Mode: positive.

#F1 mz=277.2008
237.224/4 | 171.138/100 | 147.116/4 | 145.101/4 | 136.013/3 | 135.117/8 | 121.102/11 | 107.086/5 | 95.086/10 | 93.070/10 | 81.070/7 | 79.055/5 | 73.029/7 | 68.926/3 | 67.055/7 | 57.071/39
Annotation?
Ion C14H29O5+, likely [M+H]+ of C14H28O5; structure open. Retention 1427 s.
Peaks: 57.071 C4H9+; 67.055 C5H7+; 73.029 C3H5O2+; 79.055 C6H7+; 81.070 C6H9+; 93.070 C7H9+; 95.086 C7H11+; 107.086 C8H11+; 121.102 C9H13+; 135.117 C10H15+; 145.101 C11H13+; 171.138 C10H19O2+

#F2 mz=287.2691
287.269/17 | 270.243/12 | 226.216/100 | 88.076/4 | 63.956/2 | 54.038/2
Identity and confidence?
Ion C16H35N2O2+, likely [M+H]+ of C16H34N2O2; structure open. Retention 1352 s.
Peaks: 88.076 C4H10NO+; 226.216 C14H28NO+ (C2H7NO lost); 287.269 precursor
Possible structures for C16H34N2O2 [M+H]+ (probability): N-[2-(2-hydroxyethylamino)ethyl]dodecanamide, CCCCCCCCCCCC(=O)NCCNCCO 0.23; something else 0.77

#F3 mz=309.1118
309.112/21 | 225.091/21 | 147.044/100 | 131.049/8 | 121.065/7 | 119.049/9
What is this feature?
C19H16O4, seen as [M+H]+. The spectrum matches Bisdemethoxycurcumin, O=C(C=Cc1ccc(O)cc1)CC(=O)C=Cc1ccc(O)cc1 (MSI level 2). Alternative with the same formula: 5-hydroxy-1,7-bis(4-hydroxyphenyl)hepta-1,4,6-trien-3-one (O=C(C=Cc1ccc(O)cc1)C=C(O)C=Cc1ccc(O)cc1). Class: Phenylpropanoids and polyketides > Diarylheptanoids. Retention 1485 s.
Peaks: 119.049 C8H7O+; 121.065 C8H9O+; 131.049 C9H7O+; 147.044 C9H7O2+; 225.091 C15H13O2+ (C4H4O2 lost); 309.112 precursor

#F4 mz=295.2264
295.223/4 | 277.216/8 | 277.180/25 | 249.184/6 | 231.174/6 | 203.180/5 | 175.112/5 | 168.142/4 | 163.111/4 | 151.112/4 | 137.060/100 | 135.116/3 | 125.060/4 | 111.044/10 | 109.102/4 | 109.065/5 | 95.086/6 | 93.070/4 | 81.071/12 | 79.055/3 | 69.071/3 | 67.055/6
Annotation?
Ion formula C18H31O3+; adduct and structure open. Retention 1434 s.
Peaks: 67.055 C5H7+; 81.071 C6H9+; 95.086 C7H11+; 109.065 C7H9O+; 109.102 C8H13+; 111.044 C6H7O2+; 137.060 C8H9O2+; 203.180 C15H23+ (C3H8O3 lost); 277.216 C18H29O2+ (H2O lost)

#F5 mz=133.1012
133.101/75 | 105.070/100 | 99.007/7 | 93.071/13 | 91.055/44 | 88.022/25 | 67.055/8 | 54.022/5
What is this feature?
Ion formula C10H13+; adduct and structure open. Retention 1175 s.
Peaks: 67.055 C5H7+ (C5H6 lost); 91.055 C7H7+ (C3H6 lost); 93.071 C7H9+ (C3H4 lost); 105.070 C8H9+ (C2H4 lost); 133.101 precursor

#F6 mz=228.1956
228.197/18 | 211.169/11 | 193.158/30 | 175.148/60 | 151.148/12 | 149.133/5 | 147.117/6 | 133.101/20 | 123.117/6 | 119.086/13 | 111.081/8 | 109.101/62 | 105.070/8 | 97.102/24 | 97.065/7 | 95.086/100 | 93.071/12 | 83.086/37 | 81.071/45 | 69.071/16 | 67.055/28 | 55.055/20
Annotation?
Ion formula C13H26NO2+; adduct and structure open. Retention 1369 s.
Peaks: 55.055 C4H7+; 67.055 C5H7+; 69.071 C5H9+; 81.071 C6H9+; 83.086 C6H11+; 93.071 C7H9+; 95.086 C7H11+; 97.065 C6H9O+; 97.102 C7H13+; 105.070 C8H9+; 109.101 C8H13+; 111.081 C7H11O+; 119.086 C9H11+; 123.117 C9H15+; 133.101 C10H13+ (C3H13NO2 lost); 147.117 C11H15+ (C2H11NO2 lost); 149.133 C11H17+ (C2H9NO2 lost); 151.148 C11H19+ (C2H7NO2 lost); 175.148 C13H19+ (2 H2O + NH3 lost); 211.169 C13H23O2+ (NH3 lost); 228.197 precursor

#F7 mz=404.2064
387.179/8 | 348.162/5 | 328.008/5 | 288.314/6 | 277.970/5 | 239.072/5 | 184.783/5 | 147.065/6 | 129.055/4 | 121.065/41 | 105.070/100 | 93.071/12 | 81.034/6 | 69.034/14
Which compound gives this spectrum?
Ion C22H30NO6+, likely [M+NH4]+ of C22H26O6; structure open. Retention 1455 s.
Peaks: 69.034 C4H5O+; 81.034 C5H5O+; 93.071 C7H9+; 105.070 C8H9+; 121.065 C8H9O+; 129.055 C6H9O3+; 147.065 C6H11O4+
Possible structures for C22H26O6 [M+NH4]+ (probability): Cc1ccc(C2OC3COC(c4ccc(C)cc4)OC3C(C(O)CO)O2)cc1 0.47; Cc1ccc(C2OCC(C(O)C(O)C3COC(c4ccc(C)cc4)O3)O2)cc1 0.09; Cc1ccccc1C1OC2COC(c3ccccc3C)OC2C(C(O)CO)O1 0.04; Cc1ccc(C2OCC(C3OC(c4ccc(C)cc4)OC3C(O)CO)O2)cc1 0.03; something else 0.37

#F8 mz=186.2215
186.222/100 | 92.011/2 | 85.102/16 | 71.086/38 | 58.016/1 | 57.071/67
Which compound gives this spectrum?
Ion formula C12H28N+; adduct and structure open. Likely class: Organonitrogen compounds. Retention 1455 s.
Peaks: 57.071 C4H9+; 71.086 C5H11+; 85.102 C6H13+; 186.222 precursor

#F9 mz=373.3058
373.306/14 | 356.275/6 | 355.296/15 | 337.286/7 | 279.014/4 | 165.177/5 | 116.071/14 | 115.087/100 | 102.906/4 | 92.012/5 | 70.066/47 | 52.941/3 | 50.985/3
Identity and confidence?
Ion C20H41N2O4+, likely [M+H]+ of C20H40N2O4; structure open. Likely class: Carboxylic acids and derivatives. Retention 1454 s.
Peaks: 70.066 C4H8N+; 115.087 C5H11N2O+; 116.071 C5H10NO2+; 337.286 C20H37N2O2+ (2 H2O lost); 355.296 C20H39N2O3+ (H2O lost); 373.306 precursor

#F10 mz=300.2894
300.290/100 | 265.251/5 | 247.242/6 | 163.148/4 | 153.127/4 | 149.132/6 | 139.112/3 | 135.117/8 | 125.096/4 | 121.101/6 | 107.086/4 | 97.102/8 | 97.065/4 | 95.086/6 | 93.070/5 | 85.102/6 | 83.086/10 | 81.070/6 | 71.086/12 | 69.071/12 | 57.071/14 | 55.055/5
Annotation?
Ion formula C18H38NO2+; adduct and structure open. Likely class: Fatty Acyls. Retention 1463 s.
Peaks: 55.055 C4H7+; 57.071 C4H9+; 69.071 C5H9+; 71.086 C5H11+; 81.070 C6H9+; 83.086 C6H11+; 85.102 C6H13+; 93.070 C7H9+; 95.086 C7H11+; 97.065 C6H9O+; 97.102 C7H13+; 107.086 C8H11+; 121.101 C9H13+; 125.096 C8H13O+; 135.117 C10H15+; 139.112 C9H15O+; 149.132 C11H17+; 153.127 C10H17O+; 163.148 C12H19+; 247.242 C18H31+ (2 H2O + NH3 lost); 300.290 precursor

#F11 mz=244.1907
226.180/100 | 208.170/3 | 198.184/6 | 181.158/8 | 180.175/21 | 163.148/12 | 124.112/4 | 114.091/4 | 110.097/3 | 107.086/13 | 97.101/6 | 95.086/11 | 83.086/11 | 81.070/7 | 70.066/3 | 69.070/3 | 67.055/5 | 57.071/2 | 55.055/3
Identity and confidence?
Ion C13H26NO3+, likely [M+H]+ of C13H25NO3; structure open. Likely class: Fatty Acyls. Retention 1179 s.
Peaks: 67.055 C5H7+; 81.070 C6H9+; 83.086 C6H11+; 95.086 C7H11+; 97.101 C7H13+; 107.086 C8H11+; 163.148 C12H19+ (CH7NO3 lost); 180.175 C12H22N+ (CH2O2 + H2O lost); 226.180 C13H24NO2+ (H2O lost)
Possible structures for C13H25NO3 [M+H]+ (probability): 13-amino-13-oxotridecanoic acid, NC(=O)CCCCCCCCCCCC(=O)O (in silico) 0.21; something else 0.79

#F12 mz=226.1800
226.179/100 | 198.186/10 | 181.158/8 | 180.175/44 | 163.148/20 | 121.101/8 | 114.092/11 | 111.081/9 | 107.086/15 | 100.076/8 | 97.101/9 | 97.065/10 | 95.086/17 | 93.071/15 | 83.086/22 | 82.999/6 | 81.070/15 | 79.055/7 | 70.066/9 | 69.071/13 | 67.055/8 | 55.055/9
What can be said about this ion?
Ion formula C13H24NO2+; adduct and structure open. Retention 1178 s.
Peaks: 55.055 C4H7+; 67.055 C5H7+; 69.071 C5H9+; 70.066 C4H8N+; 79.055 C6H7+; 81.070 C6H9+; 83.086 C6H11+; 93.071 C7H9+; 95.086 C7H11+; 97.065 C6H9O+; 97.101 C7H13+; 100.076 C5H10NO+; 107.086 C8H11+; 111.081 C7H11O+; 114.092 C6H12NO+; 121.101 C9H13+; 163.148 C12H19+ (CH5NO2 lost); 180.175 C12H22N+ (CH2O2 lost); 198.186 C12H24NO+ (CO lost); 226.179 precursor

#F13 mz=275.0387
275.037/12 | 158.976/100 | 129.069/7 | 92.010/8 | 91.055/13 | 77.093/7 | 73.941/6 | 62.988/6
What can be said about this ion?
Ion formula C16H13Cl2+; adduct and structure open. Retention 1206 s.
Peaks: 91.055 C7H7+; 158.976 C7H5Cl2+; 275.037 precursor
Possible structures for C16H14Cl2O [M+H-H2O]+ (probability): 4-(3,4-dichlorophenyl)-1,2,3,4-tetrahydronaphthalen-1-ol, OC1CCC(c2ccc(Cl)c(Cl)c2)c2ccccc21 0.16; something else 0.84

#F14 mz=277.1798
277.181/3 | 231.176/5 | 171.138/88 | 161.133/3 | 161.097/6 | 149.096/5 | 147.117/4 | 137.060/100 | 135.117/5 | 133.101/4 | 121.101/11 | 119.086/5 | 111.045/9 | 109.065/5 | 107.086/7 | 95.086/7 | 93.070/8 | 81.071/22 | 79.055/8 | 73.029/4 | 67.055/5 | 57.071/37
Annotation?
Ion formula C17H25O3+; adduct and structure open. Retention 1430 s.
Peaks: 57.071 C4H9+; 67.055 C5H7+; 79.055 C6H7+; 81.071 C6H9+; 93.070 C7H9+; 95.086 C7H11+; 107.086 C8H11+; 109.065 C7H9O+; 111.045 C6H7O2+; 119.086 C9H11+; 121.101 C9H13+; 135.117 C10H15+; 137.060 C8H9O2+; 147.117 C11H15+; 149.096 C10H13O+; 161.097 C11H13O+; 171.138 C10H19O2+; 231.176 C16H23O+ (CH2O2 lost); 277.181 precursor

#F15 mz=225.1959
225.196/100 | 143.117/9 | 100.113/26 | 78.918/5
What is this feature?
[M+H]+ of C13H24N2O: Dicyclohexylurea, O=C(NC1CCCCC1)NC1CCCCC1. Likely class: Organic carbonic acids and derivatives. Retention 1395 s.
Peaks: 100.113 C6H14N+ (piece *NC1CCCCC1); 143.117 C7H15N2O+ (piece *NC(=O)NC1CCCCC1); 225.196 precursor
Possible structures for C13H24N2O [M+H]+ (probability): Dicyclohexylurea, O=C(NC1CCCCC1)NC1CCCCC1 0.97; something else 0.03

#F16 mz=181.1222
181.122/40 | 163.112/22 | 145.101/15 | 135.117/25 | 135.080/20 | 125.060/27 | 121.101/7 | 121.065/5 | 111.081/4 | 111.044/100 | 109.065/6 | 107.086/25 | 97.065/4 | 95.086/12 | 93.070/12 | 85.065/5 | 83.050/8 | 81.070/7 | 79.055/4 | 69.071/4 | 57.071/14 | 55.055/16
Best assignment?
Ion formula C11H17O2+; adduct and structure open. Retention 1306 s.
Peaks: 55.055 C4H7+; 57.071 C4H9+; 79.055 C6H7+; 81.070 C6H9+; 83.050 C5H7O+ (C6H10O lost); 85.065 C5H9O+ (C6H8O lost); 93.070 C7H9+ (C4H8O2 lost); 95.086 C7H11+ (C4H6O2 lost); 97.065 C6H9O+ (C5H8O lost); 107.086 C8H11+ (C3H6O2 lost); 109.065 C7H9O+ (C4H8O lost); 111.044 C6H7O2+ (C5H10 lost); 121.065 C8H9O+ (C3H8O lost); 121.101 C9H13+ (C2H4O2 lost); 125.060 C7H9O2+ (C4H8 lost); 135.080 C9H11O+ (C2H6O lost); 135.117 C10H15+ (CH2O2 lost); 145.101 C11H13+ (2 H2O lost); 163.112 C11H15O+ (H2O lost); 181.122 precursor

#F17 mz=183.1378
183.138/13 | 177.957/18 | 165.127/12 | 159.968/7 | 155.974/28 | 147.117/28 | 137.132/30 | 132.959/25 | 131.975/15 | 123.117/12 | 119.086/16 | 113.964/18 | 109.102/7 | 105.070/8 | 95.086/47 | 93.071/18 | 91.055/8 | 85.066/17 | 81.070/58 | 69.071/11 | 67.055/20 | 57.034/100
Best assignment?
Ion formula C11H19O2+; adduct and structure open. Retention 1193 s.
Peaks: 57.034 C3H5O+; 67.055 C5H7+; 69.071 C5H9+; 81.070 C6H9+; 85.066 C5H9O+ (C6H10O lost); 91.055 C7H7+ (C4H12O2 lost); 93.071 C7H9+ (C4H10O2 lost); 95.086 C7H11+ (C4H8O2 lost); 105.070 C8H9+ (C3H10O2 lost); 109.102 C8H13+ (C3H6O2 lost); 119.086 C9H11+ (C2H8O2 lost); 123.117 C9H15+ (C2H4O2 lost); 137.132 C10H17+ (CH2O2 lost); 147.117 C11H15+ (2 H2O lost); 165.127 C11H17O+ (H2O lost); 183.138 precursor

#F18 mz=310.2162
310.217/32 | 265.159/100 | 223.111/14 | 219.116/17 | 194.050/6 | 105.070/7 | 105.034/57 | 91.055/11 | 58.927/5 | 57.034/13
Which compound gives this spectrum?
Ion formula C21H28NO+; adduct and structure open. Likely class: Benzene and substituted derivatives. Retention 1224 s.
Peaks: 57.034 C3H5O+; 91.055 C7H7+; 105.034 C7H5O+; 105.070 C8H9+; 265.159 C19H21O+ (C2H7N lost); 310.217 precursor

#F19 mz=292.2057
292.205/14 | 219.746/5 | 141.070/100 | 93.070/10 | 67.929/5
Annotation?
Ion formula C21H26N+; adduct and structure open. Likely class: Naphthalenes. Retention 1392 s.
Peaks: 93.070 C7H9+; 141.070 C11H9+; 292.205 precursor

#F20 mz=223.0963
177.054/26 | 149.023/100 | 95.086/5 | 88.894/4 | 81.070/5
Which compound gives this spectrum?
[M+H]+ of C12H14O4: Diethyl phthalate, CCOC(=O)c1ccccc1C(=O)OCC. Likely class: Benzene and substituted derivatives. Retention 1459 s.
Peaks: 81.070 C6H9+; 95.086 C7H11+; 149.023 C8H5O3+ (C4H10O lost); 177.054 C10H9O3+ (C2H6O lost)
Possible structures for C12H14O4 [M+H]+ (probability): Diethyl phthalate, CCOC(=O)c1ccccc1C(=O)OCC 0.94; something else 0.06

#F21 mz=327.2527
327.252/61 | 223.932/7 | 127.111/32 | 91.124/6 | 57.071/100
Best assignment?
Ion formula C19H35O4+; adduct and structure open. Retention 1312 s.
Peaks: 57.071 C4H9+; 127.111 C8H15O+; 327.252 precursor

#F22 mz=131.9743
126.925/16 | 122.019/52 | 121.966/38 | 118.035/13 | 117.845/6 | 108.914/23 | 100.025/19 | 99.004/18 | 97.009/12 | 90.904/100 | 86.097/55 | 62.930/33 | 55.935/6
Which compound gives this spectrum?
Unassigned. Retention 1395 s.

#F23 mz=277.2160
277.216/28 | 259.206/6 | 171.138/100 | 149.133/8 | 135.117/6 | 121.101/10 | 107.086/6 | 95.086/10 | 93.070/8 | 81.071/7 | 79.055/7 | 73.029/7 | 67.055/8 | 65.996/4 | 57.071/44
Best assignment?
Ion formula C18H29O2+; adduct and structure open. Retention 1427 s.
Peaks: 57.071 C4H9+; 67.055 C5H7+; 73.029 C3H5O2+; 79.055 C6H7+; 81.071 C6H9+; 93.070 C7H9+; 95.086 C7H11+; 107.086 C8H11+; 121.101 C9H13+; 135.117 C10H15+; 149.133 C11H17+; 171.138 C10H19O2+; 259.206 C18H27O+ (H2O lost); 277.216 precursor

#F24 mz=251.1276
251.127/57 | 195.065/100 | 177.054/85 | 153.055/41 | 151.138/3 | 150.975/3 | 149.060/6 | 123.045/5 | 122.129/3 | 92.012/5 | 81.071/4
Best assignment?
Ion C14H19O4+, likely [M+H]+ of C14H18O4; structure open. Retention 1472 s.
Peaks: 123.045 C7H7O2+; 149.060 C9H9O2+; 153.055 C8H9O3+ (C6H10O lost); 177.054 C10H9O3+ (C4H10O lost); 195.065 C10H11O4+ (C4H8 lost); 251.127 precursor

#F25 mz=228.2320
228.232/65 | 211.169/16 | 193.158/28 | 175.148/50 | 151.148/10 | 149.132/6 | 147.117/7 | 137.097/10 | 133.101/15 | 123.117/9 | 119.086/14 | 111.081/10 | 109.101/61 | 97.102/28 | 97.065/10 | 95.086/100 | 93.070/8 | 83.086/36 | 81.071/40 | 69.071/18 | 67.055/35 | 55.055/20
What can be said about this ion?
Ion formula C14H30NO+; adduct and structure open. Retention 1377 s.
Peaks: 55.055 C4H7+; 67.055 C5H7+; 69.071 C5H9+; 81.071 C6H9+; 83.086 C6H11+; 93.070 C7H9+; 95.086 C7H11+; 97.065 C6H9O+; 97.102 C7H13+; 109.101 C8H13+; 111.081 C7H11O+; 123.117 C9H15+; 151.148 C11H19+ (C3H11NO lost); 228.232 precursor

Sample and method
MS platform: Q Exactive
Method: iterative inclusion list acquisition
Material: sewage sludge
Study: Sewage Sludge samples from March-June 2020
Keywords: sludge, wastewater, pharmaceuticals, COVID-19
